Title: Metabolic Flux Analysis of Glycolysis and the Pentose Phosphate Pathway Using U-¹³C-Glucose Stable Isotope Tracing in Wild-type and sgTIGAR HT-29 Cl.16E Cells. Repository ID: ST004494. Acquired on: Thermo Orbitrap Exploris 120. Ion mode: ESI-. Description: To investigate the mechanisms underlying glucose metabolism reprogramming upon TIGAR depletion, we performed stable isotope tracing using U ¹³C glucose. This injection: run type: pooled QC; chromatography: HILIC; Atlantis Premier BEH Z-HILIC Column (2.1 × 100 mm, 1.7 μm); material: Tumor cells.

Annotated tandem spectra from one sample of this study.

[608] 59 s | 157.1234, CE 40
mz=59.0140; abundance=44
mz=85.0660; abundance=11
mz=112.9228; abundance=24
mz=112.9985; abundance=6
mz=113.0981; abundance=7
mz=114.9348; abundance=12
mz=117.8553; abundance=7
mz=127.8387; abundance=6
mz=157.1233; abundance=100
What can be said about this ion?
C9H17O2-; most likely C9H18O2 as [M-H]-. No structure assigned.
Candidates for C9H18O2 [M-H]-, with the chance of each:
- Heptyl acetate, CCCCCCCOC(C)=O 27%
- 3,5,5-trimethyl-hexanoic acid, CC(CC(=O)O)CC(C)(C)C 7%
- something else 66%
Assigned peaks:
- 59.0140: C2H3O2-
- 85.0660: C5H9O-
- 113.0981: C7H13O-
- 157.1233: C9H17O2- (precursor)

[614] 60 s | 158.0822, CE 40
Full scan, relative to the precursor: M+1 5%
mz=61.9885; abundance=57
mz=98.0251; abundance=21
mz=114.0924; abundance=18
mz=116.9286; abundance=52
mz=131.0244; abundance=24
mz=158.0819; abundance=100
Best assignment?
Ion formula C7H12NO3-; adduct and structure open.
Assigned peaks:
- 98.0251: C4H4NO2-
- 114.0924: C6H12NO-
- 158.0819: C7H12NO3- (precursor)

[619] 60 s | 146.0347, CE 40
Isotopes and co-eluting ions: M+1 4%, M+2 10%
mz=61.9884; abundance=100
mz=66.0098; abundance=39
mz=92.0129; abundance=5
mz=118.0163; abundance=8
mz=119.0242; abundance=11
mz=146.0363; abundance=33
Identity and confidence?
Unassigned.

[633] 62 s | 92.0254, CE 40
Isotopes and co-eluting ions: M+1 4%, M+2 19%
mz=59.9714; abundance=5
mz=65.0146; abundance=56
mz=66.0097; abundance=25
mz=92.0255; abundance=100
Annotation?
C4H2N3-; most likely C4H3N3 as [M-H]-. No structure assigned.
Assigned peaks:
- 65.0146: C3HN2-
- 92.0255: C4H2N3- (precursor)

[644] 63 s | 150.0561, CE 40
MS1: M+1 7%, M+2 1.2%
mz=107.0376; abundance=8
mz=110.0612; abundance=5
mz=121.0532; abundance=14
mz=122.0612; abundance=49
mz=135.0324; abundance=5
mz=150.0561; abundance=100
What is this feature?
C8H8NO2-; most likely C8H9NO2 as [M-H]-. No structure assigned.
Assigned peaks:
- 107.0376: C6H5NO-•
- 121.0532: C7H7NO-•
- 122.0612: C7H8NO-
- 150.0561: C8H8NO2- (precursor)

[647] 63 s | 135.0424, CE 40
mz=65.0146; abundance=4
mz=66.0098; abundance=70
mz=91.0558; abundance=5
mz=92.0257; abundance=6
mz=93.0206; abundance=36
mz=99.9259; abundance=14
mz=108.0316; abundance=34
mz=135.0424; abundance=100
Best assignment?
C4H3N6-; most likely C4H4N6 as [M-H]-. No structure assigned.

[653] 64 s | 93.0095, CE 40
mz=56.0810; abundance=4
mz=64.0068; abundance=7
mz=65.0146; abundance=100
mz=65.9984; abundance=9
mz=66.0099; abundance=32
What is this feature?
C4HN2O-; most likely C4H2N2O as [M-H]-. No structure assigned.
Candidates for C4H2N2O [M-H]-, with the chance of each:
- 2-(hydroxymethylidene)propanedinitrile, N#CC(C#N)=CO 23%
- something else 77%
Assigned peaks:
- 65.0146: C3HN2-
- 65.9984: C3NO-

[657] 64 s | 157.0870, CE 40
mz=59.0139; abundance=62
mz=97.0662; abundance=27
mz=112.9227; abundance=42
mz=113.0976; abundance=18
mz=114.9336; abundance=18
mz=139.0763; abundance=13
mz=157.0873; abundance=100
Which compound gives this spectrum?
Ion formula C8H13O3-; adduct and structure open.
Assigned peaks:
- 59.0139: C2H3O2-
- 97.0662: C6H9O-
- 113.0976: C7H13O-
- 139.0763: C8H11O2-
- 157.0873: C8H13O3- (precursor)

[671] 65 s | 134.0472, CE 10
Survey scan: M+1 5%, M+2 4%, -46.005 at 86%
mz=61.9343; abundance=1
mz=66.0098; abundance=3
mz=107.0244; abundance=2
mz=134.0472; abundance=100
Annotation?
Ion formula C5H4N5-; adduct and structure open.

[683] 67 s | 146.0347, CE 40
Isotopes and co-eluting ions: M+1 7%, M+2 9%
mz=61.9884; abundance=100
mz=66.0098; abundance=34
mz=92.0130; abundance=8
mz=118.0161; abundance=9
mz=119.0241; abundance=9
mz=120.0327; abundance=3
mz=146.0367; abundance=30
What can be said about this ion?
No annotation.

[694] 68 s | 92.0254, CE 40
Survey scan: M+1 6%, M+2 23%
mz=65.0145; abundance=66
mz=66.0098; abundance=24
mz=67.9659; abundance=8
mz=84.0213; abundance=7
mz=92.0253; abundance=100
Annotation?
C4H2N3-; most likely C4H3N3 as [M-H]-. No structure assigned.
Assigned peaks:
- 65.0145: C3HN2-
- 92.0253: C4H2N3- (precursor)

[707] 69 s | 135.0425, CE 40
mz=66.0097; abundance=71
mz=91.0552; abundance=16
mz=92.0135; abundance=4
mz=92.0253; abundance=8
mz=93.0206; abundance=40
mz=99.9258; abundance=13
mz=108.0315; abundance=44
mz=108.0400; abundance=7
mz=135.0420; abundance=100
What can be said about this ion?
C4H3N6-; most likely C4H4N6 as [M-H]-. No structure assigned.

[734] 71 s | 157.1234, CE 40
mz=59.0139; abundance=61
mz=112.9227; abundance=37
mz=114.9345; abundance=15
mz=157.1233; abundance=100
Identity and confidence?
C9H17O2-; most likely C9H18O2 as [M-H]-. No structure assigned.
Candidates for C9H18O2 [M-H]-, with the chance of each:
- Heptyl acetate, CCCCCCCOC(C)=O 27%
- 3,5,5-trimethyl-hexanoic acid, CC(CC(=O)O)CC(C)(C)C 7%
- something else 66%
Assigned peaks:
- 59.0139: C2H3O2-
- 157.1233: C9H17O2- (precursor)

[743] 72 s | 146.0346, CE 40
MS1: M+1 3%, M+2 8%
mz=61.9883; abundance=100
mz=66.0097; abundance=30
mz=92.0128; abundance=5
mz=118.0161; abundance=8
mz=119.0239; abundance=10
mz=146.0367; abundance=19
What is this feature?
Unassigned.

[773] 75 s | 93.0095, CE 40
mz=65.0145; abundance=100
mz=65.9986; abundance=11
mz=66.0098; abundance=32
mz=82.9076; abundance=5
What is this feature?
C4HN2O-; most likely C4H2N2O as [M-H]-. No structure assigned.
Candidates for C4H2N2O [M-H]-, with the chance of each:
- 2-(hydroxymethylidene)propanedinitrile, N#CC(C#N)=CO 23%
- something else 77%
Assigned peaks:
- 65.0145: C3HN2-
- 65.9986: C3NO-

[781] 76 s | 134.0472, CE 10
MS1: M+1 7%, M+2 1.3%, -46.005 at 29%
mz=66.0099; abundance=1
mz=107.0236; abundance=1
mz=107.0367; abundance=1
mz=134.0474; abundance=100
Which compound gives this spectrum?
Ion formula C5H4N5-; adduct and structure open.
Assigned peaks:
- 107.0367: C4H3N4-
- 134.0474: C5H4N5- (precursor)

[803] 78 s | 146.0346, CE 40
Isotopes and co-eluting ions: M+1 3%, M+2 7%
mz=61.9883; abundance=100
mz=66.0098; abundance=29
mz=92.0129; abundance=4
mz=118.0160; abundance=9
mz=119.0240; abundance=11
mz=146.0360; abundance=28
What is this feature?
No confident match or formula.

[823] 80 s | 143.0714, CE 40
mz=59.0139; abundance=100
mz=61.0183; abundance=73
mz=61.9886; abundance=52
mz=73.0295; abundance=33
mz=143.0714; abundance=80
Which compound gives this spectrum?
Ion formula C7H11O3-; adduct and structure open.
Assigned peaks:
- 59.0139: C2H3O2-
- 73.0295: C3H5O2-
- 143.0714: C7H11O3- (precursor)

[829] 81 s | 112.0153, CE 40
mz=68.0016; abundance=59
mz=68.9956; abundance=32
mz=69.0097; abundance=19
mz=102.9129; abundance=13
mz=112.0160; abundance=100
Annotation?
C3H2N3O2-; most likely C3H3N3O2 as [M-H]-. No structure assigned.
Assigned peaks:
- 68.0016: C2N2O-•
- 69.0097: C2HN2O-
- 112.0160: C3H2N3O2- (precursor)

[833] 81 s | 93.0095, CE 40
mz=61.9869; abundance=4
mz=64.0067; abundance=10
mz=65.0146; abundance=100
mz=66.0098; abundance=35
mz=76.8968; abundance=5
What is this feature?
C4HN2O-; most likely C4H2N2O as [M-H]-. No structure assigned.
Candidates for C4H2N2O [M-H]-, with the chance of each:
- 2-(hydroxymethylidene)propanedinitrile, N#CC(C#N)=CO 23%
- something else 77%
Assigned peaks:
- 64.0067: C3N2-•
- 65.0146: C3HN2-

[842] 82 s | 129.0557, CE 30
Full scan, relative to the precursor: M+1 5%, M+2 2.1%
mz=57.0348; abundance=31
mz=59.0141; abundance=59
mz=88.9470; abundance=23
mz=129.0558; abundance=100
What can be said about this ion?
Ion formula C6H9O3-; adduct and structure open.
Assigned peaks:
- 57.0348: C3H5O-
- 59.0141: C2H3O2-
- 129.0558: C6H9O3- (precursor)

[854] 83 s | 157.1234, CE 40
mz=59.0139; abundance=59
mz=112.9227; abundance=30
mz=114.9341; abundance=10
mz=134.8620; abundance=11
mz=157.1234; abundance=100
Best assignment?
C9H17O2-; most likely C9H18O2 as [M-H]-. No structure assigned.
Candidates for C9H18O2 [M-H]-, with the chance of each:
- Heptyl acetate, CCCCCCCOC(C)=O 27%
- 3,5,5-trimethyl-hexanoic acid, CC(CC(=O)O)CC(C)(C)C 7%
- something else 66%
Assigned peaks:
- 59.0139: C2H3O2-
- 157.1234: C9H17O2- (precursor)

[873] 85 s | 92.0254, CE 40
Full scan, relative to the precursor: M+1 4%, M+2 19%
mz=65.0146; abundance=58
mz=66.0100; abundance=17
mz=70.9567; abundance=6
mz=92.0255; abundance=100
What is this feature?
C4H2N3-; most likely C4H3N3 as [M-H]-. No structure assigned.
Assigned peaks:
- 65.0146: C3HN2-
- 92.0255: C4H2N3- (precursor)

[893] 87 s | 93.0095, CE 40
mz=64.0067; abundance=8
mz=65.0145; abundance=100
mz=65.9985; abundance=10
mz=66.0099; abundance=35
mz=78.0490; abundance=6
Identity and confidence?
C4HN2O-; most likely C4H2N2O as [M-H]-. No structure assigned.
Candidates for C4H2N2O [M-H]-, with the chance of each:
- 2-(hydroxymethylidene)propanedinitrile, N#CC(C#N)=CO 23%
- something else 77%
Assigned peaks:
- 65.0145: C3HN2-
- 65.9985: C3NO-

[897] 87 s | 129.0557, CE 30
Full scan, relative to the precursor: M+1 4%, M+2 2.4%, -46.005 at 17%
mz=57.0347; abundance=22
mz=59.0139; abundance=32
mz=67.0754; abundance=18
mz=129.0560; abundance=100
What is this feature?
Ion formula C6H9O3-; adduct and structure open.
Assigned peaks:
- 57.0347: C3H5O-
- 59.0139: C2H3O2-
- 129.0560: C6H9O3- (precursor)

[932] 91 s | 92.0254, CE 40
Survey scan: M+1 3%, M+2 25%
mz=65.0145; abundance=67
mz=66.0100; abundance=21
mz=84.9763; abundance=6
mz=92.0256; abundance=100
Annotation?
C4H2N3-; most likely C4H3N3 as [M-H]-. No structure assigned.
Assigned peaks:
- 65.0145: C3HN2-
- 92.0256: C4H2N3- (precursor)

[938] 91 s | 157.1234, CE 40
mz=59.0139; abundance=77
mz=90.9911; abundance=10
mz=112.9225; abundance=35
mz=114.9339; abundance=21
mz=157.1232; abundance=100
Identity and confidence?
C9H17O2-; most likely C9H18O2 as [M-H]-. No structure assigned.
Candidates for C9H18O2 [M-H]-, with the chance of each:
- Heptyl acetate, CCCCCCCOC(C)=O 27%
- 3,5,5-trimethyl-hexanoic acid, CC(CC(=O)O)CC(C)(C)C 7%
- something else 66%
Assigned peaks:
- 59.0139: C2H3O2-
- 157.1232: C9H17O2- (precursor)

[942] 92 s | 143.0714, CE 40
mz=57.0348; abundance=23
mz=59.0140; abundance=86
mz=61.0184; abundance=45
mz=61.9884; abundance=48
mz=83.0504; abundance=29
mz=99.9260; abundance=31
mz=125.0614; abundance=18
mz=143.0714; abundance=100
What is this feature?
Ion formula C7H11O3-; adduct and structure open.
Assigned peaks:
- 57.0348: C3H5O-
- 59.0140: C2H3O2-
- 83.0504: C5H7O-
- 125.0614: C7H9O2-
- 143.0714: C7H11O3- (precursor)

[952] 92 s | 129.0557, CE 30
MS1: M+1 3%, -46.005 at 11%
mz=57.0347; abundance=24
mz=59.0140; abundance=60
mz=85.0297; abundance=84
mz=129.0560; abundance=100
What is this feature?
Ion formula C6H9O3-; adduct and structure open.
Assigned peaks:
- 57.0347: C3H5O-
- 59.0140: C2H3O2-
- 85.0297: C4H5O2-
- 129.0560: C6H9O3- (precursor)

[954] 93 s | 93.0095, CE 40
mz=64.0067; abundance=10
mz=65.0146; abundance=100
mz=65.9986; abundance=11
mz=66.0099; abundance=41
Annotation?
C4HN2O-; most likely C4H2N2O as [M-H]-. No structure assigned.
Candidates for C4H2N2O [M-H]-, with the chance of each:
- 2-(hydroxymethylidene)propanedinitrile, N#CC(C#N)=CO 23%
- something else 77%
Assigned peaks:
- 64.0067: C3N2-•
- 65.0146: C3HN2-
- 65.9986: C3NO-
